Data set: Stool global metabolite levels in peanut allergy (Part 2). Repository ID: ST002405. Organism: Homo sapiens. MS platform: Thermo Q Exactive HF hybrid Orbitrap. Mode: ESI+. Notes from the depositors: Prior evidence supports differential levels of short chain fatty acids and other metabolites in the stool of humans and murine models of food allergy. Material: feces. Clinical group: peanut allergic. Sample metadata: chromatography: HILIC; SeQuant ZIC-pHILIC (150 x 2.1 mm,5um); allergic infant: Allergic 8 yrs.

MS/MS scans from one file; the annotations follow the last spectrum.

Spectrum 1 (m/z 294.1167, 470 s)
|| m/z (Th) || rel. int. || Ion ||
|| 69.0342 || 5.5 ||  ||
|| 81.0341 || 4.6 || C5H5O+ ||
|| 84.0449 || 16.5 || C4H6NO+ ||
|| 96.0448 || 27.8 || C5H6NO+ ||
|| 97.0288 || 5.5 || C5H5O2+ ||
|| 98.0605 || 7.2 || C5H8NO+ ||
|| 109.0290 || 3.6 || C6H5O2+ ||
|| 120.0813 || 3.0 ||  ||
|| 126.0551 || 32.5 || C6H8NO2+ ||
|| 138.0549 || 100.0 || C7H8NO2+ ||
|| 144.0655 || 20.8 || C6H10NO3+ ||
|| 168.0654 || 40.7 || C8H10NO3+ ||
|| 186.0760 || 53.4 || C8H12NO4+ ||
|| 276.1074 || 60.7 || C11H18NO7+ loss of H2O ||
Spectrum 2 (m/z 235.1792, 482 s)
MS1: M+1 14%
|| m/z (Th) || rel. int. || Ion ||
|| 58.0660 || 5.7 || C3H8N+ ||
|| 86.0970 || 100.0 || C5H12N+ ||
|| 235.1805 || 45.7 || C14H23N2O+ (precursor) ||
Spectrum 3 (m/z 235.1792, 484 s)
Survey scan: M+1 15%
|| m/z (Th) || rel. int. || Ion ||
|| 58.0660 || 6.3 || C3H8N+ ||
|| 86.0970 || 100.0 || C5H12N+ ||
|| 235.1803 || 44.9 || C14H23N2O+ (precursor) ||
Spectrum 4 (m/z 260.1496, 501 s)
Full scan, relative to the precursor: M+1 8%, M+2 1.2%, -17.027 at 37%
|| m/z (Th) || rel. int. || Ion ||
|| 91.0548 || 23.7 || C7H7+ ||
|| 105.0703 || 5.3 || C8H9+ ||
|| 119.0857 || 33.9 || C9H11+ ||
|| 133.1012 || 5.4 || C10H13+ ||
|| 137.0961 || 8.2 || C9H13O+ ||
|| 141.0660 || 5.0 ||  ||
|| 161.0964 || 7.7 || C11H13O+ loss of CH9NO4 ||
|| 165.0910 || 37.2 || C10H13O2+ loss of C2H9NO3 ||
|| 179.1065 || 74.8 || C11H15O2+ loss of CH7NO3 ||
|| 189.0910 || 10.3 || C12H13O2+ loss of H9NO3 ||
|| 207.1014 || 25.4 || C12H15O3+ loss of 2 H2O + NH3 ||
|| 225.1119 || 100.0 || C12H17O4+ loss of H2O + NH3 ||
|| 242.1028 || 4.7 ||  ||
|| 243.1227 || 23.3 || C12H19O5+ loss of NH3 ||
Spectrum 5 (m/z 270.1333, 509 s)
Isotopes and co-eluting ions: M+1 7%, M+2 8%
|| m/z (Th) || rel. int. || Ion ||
|| 55.0550 || 6.8 || C4H7+ ||
|| 101.0598 || 3.4 || C5H9O2+ ||
|| 105.0700 || 1.3 || C8H9+ ||
|| 108.0445 || 1.4 || C6H6NO+ ||
|| 109.0522 || 2.4 || C6H7NO+• ||
|| 110.0603 || 1.2 || C6H8NO+ ||
|| 134.0596 || 3.7 || C8H8NO+ ||
|| 152.0702 || 4.9 || C8H10NO2+ ||
|| 152.9750 || 1.4 ||  ||
|| 161.0954 || 3.5 || C11H13O+ ||
|| 170.0805 || 7.0 || C8H12NO3+ ||
|| 207.1012 || 7.9 || C12H15O3+ loss of CH5NO2 ||
|| 252.1237 || 5.9 || C13H18NO4+ loss of H2O ||
|| 270.1324 || 100.0 || C13H20NO5+ (precursor) ||
Spectrum 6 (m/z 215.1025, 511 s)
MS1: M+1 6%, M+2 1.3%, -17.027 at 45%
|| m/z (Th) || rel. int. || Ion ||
|| 68.0500 || 0.9 ||  ||
|| 71.0497 || 3.0 || C4H7O+ ||
|| 81.0453 || 10.4 || C4H5N2+ ||
|| 83.9245 || 0.7 ||  ||
|| 92.0721 || 0.8 ||  ||
|| 95.0609 || 22.2 || C5H7N2+ ||
|| 107.8782 || 0.7 ||  ||
|| 127.0505 || 6.9 || C5H7N2O2+ loss of C4H8O2 ||
|| 169.0970 || 31.7 || C8H13N2O2+ loss of CH2O2 ||
|| 171.0755 || 0.8 ||  ||
|| 192.7726 || 0.7 ||  ||
|| 197.0924 || 1.6 || C9H13N2O3+ loss of H2O ||
|| 208.0973 || 0.8 ||  ||
|| 215.1025 || 100.0 || C9H15N2O4+ (precursor) ||
Spectrum 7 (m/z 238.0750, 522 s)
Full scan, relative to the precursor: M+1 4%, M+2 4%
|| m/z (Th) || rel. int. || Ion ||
|| 58.9959 || 5.1 || C2H3S+ ||
|| 69.0343 || 12.1 || C4H5O+ ||
|| 71.0500 || 5.9 || C4H7O+ ||
|| 73.0293 || 8.6 || C3H5O2+ ||
|| 80.1115 || 2.3 ||  ||
|| 81.0341 || 5.4 || C5H5O+ ||
|| 99.0446 || 39.4 || C5H7O2+ ||
|| 101.0600 || 2.3 ||  ||
|| 117.0550 || 100.0 || C5H9O3+ ||
|| 122.0273 || 81.5 || C3H8NO2S+ ||
|| 138.0554 || 2.2 ||  ||
|| 220.0968 || 2.0 ||  ||
|| 221.0561 || 7.4 ||  ||
|| 238.0749 || 19.6 || C8H16NO5S+ (precursor) ||
Spectrum 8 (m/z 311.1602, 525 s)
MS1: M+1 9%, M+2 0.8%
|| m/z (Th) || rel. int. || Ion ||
|| 55.0551 || 13.1 || C4H7+ ||
|| 59.0501 || 3.2 || C3H7O+ ||
|| 69.0457 || 2.7 || C3H5N2+ ||
|| 83.0498 || 1.6 || C5H7O+ ||
|| 93.0453 || 10.1 || C5H5N2+ ||
|| 101.0601 || 4.5 || C5H9O2+ ||
|| 111.0556 || 14.0 || C5H7N2O+ ||
|| 211.1077 || 28.2 || C10H15N2O3+ ||
|| 311.1601 || 100.0 || C15H23N2O5+ (precursor) ||
Spectrum 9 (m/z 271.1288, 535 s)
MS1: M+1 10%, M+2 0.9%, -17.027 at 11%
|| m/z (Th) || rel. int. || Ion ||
|| 80.0502 || 3.6 || C5H6N+ ||
|| 81.0707 || 3.8 || C6H9+ ||
|| 85.0292 || 5.0 || C4H5O2+ ||
|| 86.0605 || 1.7 ||  ||
|| 96.0812 || 2.0 ||  ||
|| 124.0758 || 11.2 || C7H10NO+ ||
|| 125.0710 || 1.9 ||  ||
|| 141.1024 || 7.8 || C7H13N2O+ ||
|| 179.1179 || 51.5 || C10H15N2O+ loss of C2H4O4 ||
|| 190.0795 || 1.9 ||  ||
|| 207.1129 || 45.8 || C11H15N2O2+ loss of CH2O2 + H2O ||
|| 225.1232 || 37.6 || C11H17N2O3+ loss of CH2O2 ||
|| 253.1182 || 70.5 || C12H17N2O4+ loss of H2O ||
|| 271.1288 || 100.0 || C12H19N2O5+ (precursor) ||
Spectrum 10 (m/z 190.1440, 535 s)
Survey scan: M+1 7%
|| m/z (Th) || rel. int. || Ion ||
|| 55.0551 || 15.9 || C4H7+ ||
|| 56.0504 || 3.9 || C3H6N+ ||
|| 59.0499 || 4.0 || C3H7O+ ||
|| 70.0660 || 5.0 || C4H8N+ ||
|| 72.0817 || 6.5 || C4H10N+ ||
|| 84.0813 || 5.9 || C5H10N+ ||
|| 90.0920 || 3.1 || C4H12NO+ ||
|| 100.0763 || 5.2 || C5H10NO+ loss of C4H10O2 ||
|| 101.0601 || 7.8 || C5H9O2+ loss of C4H11NO ||
|| 112.0763 || 4.5 || C6H10NO+ loss of C3H10O2 ||
|| 144.1019 || 10.8 || C7H14NO2+ loss of C2H6O ||
|| 154.1226 || 12.3 || C9H16NO+ loss of 2 H2O ||
|| 172.1334 || 15.5 || C9H18NO2+ loss of H2O ||
|| 190.1438 || 100.0 || C9H20NO3+ (precursor) ||
Spectrum 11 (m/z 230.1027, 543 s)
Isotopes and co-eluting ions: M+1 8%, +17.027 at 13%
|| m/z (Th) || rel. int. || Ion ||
|| 87.0445 || 1.0 ||  ||
|| 94.0653 || 2.2 ||  ||
|| 109.0527 || 4.7 || C6H7NO+• ||
|| 110.0599 || 3.1 || C6H8NO+ ||
|| 122.0603 || 34.5 || C7H8NO+ ||
|| 138.0547 || 7.5 || C7H8NO2+ loss of C3H8O3 ||
|| 150.0544 || 2.8 ||  ||
|| 153.0779 || 4.4 ||  ||
|| 166.0864 || 15.6 || C9H12NO2+ loss of CH2O2 + H2O ||
|| 169.0731 || 1.0 ||  ||
|| 182.0811 || 16.3 || C9H12NO3+ loss of CH4O2 ||
|| 194.0810 || 4.9 || C10H12NO3+ loss of 2 H2O ||
|| 212.0915 || 23.0 || C10H14NO4+ loss of H2O ||
|| 230.1012 || 100.0 || C10H16NO5+ (precursor) ||
Spectrum 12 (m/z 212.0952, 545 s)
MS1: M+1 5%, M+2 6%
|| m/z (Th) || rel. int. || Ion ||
|| 58.0660 || 3.9 || C3H8N+ ||
|| 59.0500 || 1.0 || C3H7O+ ||
|| 72.0815 || 3.4 || C4H10N+ ||
|| 87.0448 || 1.4 || C4H7O2+ ||
|| 88.0765 || 1.6 || C4H10NO+ ||
|| 90.0920 || 2.6 || C4H12NO+ ||
|| 96.0451 || 0.8 || C5H6NO+ ||
|| 108.0450 || 1.0 || C6H6NO+ ||
|| 123.0111 || 2.3 || C3H7O3S+ loss of C4H11NO ||
|| 124.0397 || 0.8 ||  ||
|| 126.0552 || 1.4 || C6H8NO2+ loss of CH10O2S ||
|| 168.0690 || 0.8 || C5H14NO3S+ loss of C2H4O ||
|| 194.0817 || 1.1 ||  ||
|| 212.0949 || 100.0 || C7H18NO4S+ (precursor) ||
Spectrum 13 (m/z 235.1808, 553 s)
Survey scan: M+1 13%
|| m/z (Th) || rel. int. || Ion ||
|| 58.0660 || 4.9 || C3H8N+ ||
|| 86.0971 || 100.0 || C5H12N+ ||
|| 118.0866 || 1.3 ||  ||
|| 235.1805 || 45.7 || C14H23N2O+ (precursor) ||
Spectrum 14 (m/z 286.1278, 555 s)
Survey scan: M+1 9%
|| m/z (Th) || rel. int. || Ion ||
|| 55.0551 || 11.8 || C4H7+ ||
|| 59.0500 || 2.7 || C3H7O+ ||
|| 83.0496 || 1.8 || C5H7O+ ||
|| 101.0601 || 4.1 || C5H9O2+ ||
|| 109.0526 || 3.0 || C6H7NO+• ||
|| 122.0603 || 10.4 || C7H8NO+ ||
|| 138.0550 || 3.4 || C7H8NO2+ ||
|| 168.0655 || 4.2 || C8H10NO3+ ||
|| 186.0765 || 1.8 || C8H12NO4+ ||
|| 222.1128 || 4.1 || C12H16NO3+ loss of CH2O2 + H2O ||
|| 238.1074 || 11.3 || C12H16NO4+ loss of CH4O2 ||
|| 250.1074 || 2.4 || C13H16NO4+ loss of 2 H2O ||
|| 268.1179 || 13.9 || C13H18NO5+ loss of H2O ||
|| 286.1285 || 100.0 || C13H20NO6+ (precursor) ||
Spectrum 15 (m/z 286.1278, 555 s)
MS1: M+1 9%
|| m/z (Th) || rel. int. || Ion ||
|| 55.0551 || 10.7 || C4H7+ ||
|| 59.0500 || 3.0 || C3H7O+ ||
|| 83.0499 || 2.0 || C5H7O+ ||
|| 101.0602 || 4.0 || C5H9O2+ ||
|| 109.0526 || 3.0 || C6H7NO+• ||
|| 122.0603 || 11.0 || C7H8NO+ ||
|| 138.0551 || 3.0 || C7H8NO2+ ||
|| 168.0655 || 4.1 || C8H10NO3+ ||
|| 186.0764 || 1.8 || C8H12NO4+ ||
|| 222.1124 || 4.3 || C12H16NO3+ loss of CH2O2 + H2O ||
|| 238.1074 || 11.0 || C12H16NO4+ loss of CH4O2 ||
|| 250.1073 || 2.1 || C13H16NO4+ loss of 2 H2O ||
|| 268.1181 || 14.6 || C13H18NO5+ loss of H2O ||
|| 286.1285 || 100.0 || C13H20NO6+ (precursor) ||
Spectrum 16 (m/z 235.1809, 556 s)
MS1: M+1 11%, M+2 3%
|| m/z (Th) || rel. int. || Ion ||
|| 58.0660 || 6.7 || C3H8N+ ||
|| 86.0971 || 100.0 || C5H12N+ ||
|| 235.1806 || 50.0 || C14H23N2O+ (precursor) ||
Spectrum 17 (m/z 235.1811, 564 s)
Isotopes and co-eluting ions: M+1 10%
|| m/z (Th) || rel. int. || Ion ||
|| 58.0660 || 6.3 || C3H8N+ ||
|| 86.0971 || 100.0 || C5H12N+ ||
|| 235.1806 || 49.0 || C14H23N2O+ (precursor) ||
Spectrum 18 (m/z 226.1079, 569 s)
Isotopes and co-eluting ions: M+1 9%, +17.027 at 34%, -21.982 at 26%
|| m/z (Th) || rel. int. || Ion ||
|| 55.0551 || 16.8 || C4H7+ ||
|| 58.9302 || 0.8 ||  ||
|| 59.0500 || 3.5 || C3H7O+ ||
|| 83.0498 || 3.6 || C5H7O+ ||
|| 84.9317 || 0.8 ||  ||
|| 84.9692 || 0.8 ||  ||
|| 84.9772 || 0.7 ||  ||
|| 93.1134 || 0.8 ||  ||
|| 101.0602 || 16.9 || C5H9O2+ ||
|| 107.8671 || 0.8 ||  ||
|| 126.0551 || 43.3 || C6H8NO2+ ||
|| 153.9447 || 1.0 ||  ||
|| 208.1166 || 0.9 ||  ||
|| 226.1075 || 100.0 || C11H16NO4+ (precursor) ||
Spectrum 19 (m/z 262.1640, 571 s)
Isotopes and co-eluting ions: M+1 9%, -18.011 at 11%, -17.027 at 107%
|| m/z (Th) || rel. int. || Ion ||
|| 67.0551 || 6.3 || C5H7+ ||
|| 79.0550 || 13.3 || C6H7+ ||
|| 93.0705 || 13.3 || C7H9+ ||
|| 100.0763 || 14.6 ||  ||
|| 109.0289 || 7.1 || C6H5O2+ ||
|| 119.0859 || 7.0 || C9H11+ ||
|| 121.1015 || 75.0 || C9H13+ ||
|| 163.1119 || 11.0 || C11H15O+ loss of CH9NO4 ||
|| 181.1224 || 21.9 || C11H17O2+ loss of CH7NO3 ||
|| 191.1069 || 28.2 || C12H15O2+ loss of H9NO3 ||
|| 208.0971 || 13.5 ||  ||
|| 209.1176 || 23.9 || C12H17O3+ loss of 2 H2O + NH3 ||
|| 227.1279 || 100.0 || C12H19O4+ loss of H2O + NH3 ||
|| 245.1391 || 7.3 || C12H21O5+ loss of NH3 ||
Spectrum 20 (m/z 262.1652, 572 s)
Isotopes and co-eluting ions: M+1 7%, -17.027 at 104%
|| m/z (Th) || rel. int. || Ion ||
|| 67.0551 || 6.5 || C5H7+ ||
|| 79.0549 || 12.5 || C6H7+ ||
|| 93.0704 || 12.5 || C7H9+ ||
|| 100.0762 || 9.3 ||  ||
|| 119.0859 || 6.1 || C9H11+ ||
|| 121.1015 || 73.3 || C9H13+ ||
|| 163.1117 || 10.6 || C11H15O+ loss of CH9NO4 ||
|| 181.1222 || 22.7 || C11H17O2+ loss of CH7NO3 ||
|| 191.1066 || 29.9 || C12H15O2+ loss of H9NO3 ||
|| 202.1078 || 6.4 || C9H16NO4+ loss of C3H8O ||
|| 208.0972 || 8.3 ||  ||
|| 209.1173 || 25.0 || C12H17O3+ loss of 2 H2O + NH3 ||
|| 227.1278 || 100.0 || C12H19O4+ loss of H2O + NH3 ||
|| 245.1387 || 7.7 || C12H21O5+ loss of NH3 ||

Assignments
1 (294.1167): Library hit: N-Acetylmuramic Acid; C11H19NO8; [M+H]+; CC(=O)NC1C(O)OC(CO)C(O)C1OC(C)C(=O)O. Compound class: Organic oxygen compounds / Organooxygen compounds.
2 (235.1792): Ion C14H23N2O+, likely [M+H]+ of C14H22N2O; structure open.
3 (235.1792): Ion C14H23N2O+, likely [M+H]+ of C14H22N2O; structure open.
4 (260.1496): Ion formula C12H22NO5+; adduct and structure open.
5 (270.1333): Ion formula probably C13H20NO5+. Estimated probability 0.59.
6 (215.1025): Ion formula probably C9H15N2O4+. Estimated probability 0.81.
7 (238.0750): Ion C8H16NO5S+, likely [M+H]+ of C8H15NO5S; structure open. Likely class: Carboxylic acids and derivatives.
Ranked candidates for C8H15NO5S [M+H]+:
  7% O=C(O)C(CS)NC1CC(O)C(CO)O1 (in silico)
  3% NC(CSC1CC(O)C(CO)O1)C(=O)O (in silico)
  90% other
8 (311.1602): Formula only (level 4): C15H22N2O5, [M+H]+.
9 (271.1288): Ion C12H19N2O5+, likely [M+H]+ of C12H18N2O5; structure open. Likely class: Carboxylic acids and derivatives. Estimated probability 0.97.
10 (190.1440): Ion C9H20NO3+, likely [M+H]+ of C9H19NO3; structure open.
Ranked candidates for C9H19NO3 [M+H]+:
  8% CC(O)C(C)NCCCCC(=O)O (in silico)
  7% 5-(4-hydroxybutylamino)pentanoic acid, O=C(O)CCCCNCCCCO
  85% other
11 (230.1027): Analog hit: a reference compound | OCC(O)CNc1ccc(O)cc1 | [M+H]+ | delta +46.0055 | +CH2O2. So [M+H]+ of C10H15NO5. The scaffold is a hypothesis.
12 (212.0952): Ion formula C7H18NO4S+; adduct and structure open. Estimated probability 1.00.
Ranked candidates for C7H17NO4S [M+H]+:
  30% C[N+](C)(CCO)CCCS(=O)(=O)[O-]
  70% other
13 (235.1808): Ion C14H23N2O+, likely [M+H]+ of C14H22N2O; structure open. Estimated probability 0.99.
14 (286.1278): Formula C13H19NO6 ([M+H]+), rings plus double bonds: 5. No structure assigned.
15 (286.1278): Formula C13H19NO6 ([M+H]+), rings plus double bonds: 5. No structure assigned.
16 (235.1809): Ion C14H23N2O+, likely [M+H]+ of C14H22N2O; structure open. Estimated probability 0.99.
17 (235.1811): Ion C14H23N2O+, likely [M+H]+ of C14H22N2O; structure open. Estimated probability 0.99.
18 (226.1079): Ion C11H16NO4+, likely [M+H]+ of C11H15NO4; structure open.
Ranked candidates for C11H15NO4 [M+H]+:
  17% 5-(3-hydroxy-2-methyl-4-oxo-1-pyridinyl)pentanoic acid, Cc1c(O)c(=O)ccn1CCCCC(=O)O
  6% Cc1cc(O)cc(=O)n1CCCCC(=O)O (in silico)
  77% other
19 (262.1640): Ion C12H24NO5+, likely [M+NH4]+ of C12H20O5; structure open. Estimated probability 0.96.
20 (262.1652): Ion formula C12H24NO5+; adduct and structure open. Estimated probability 1.00.
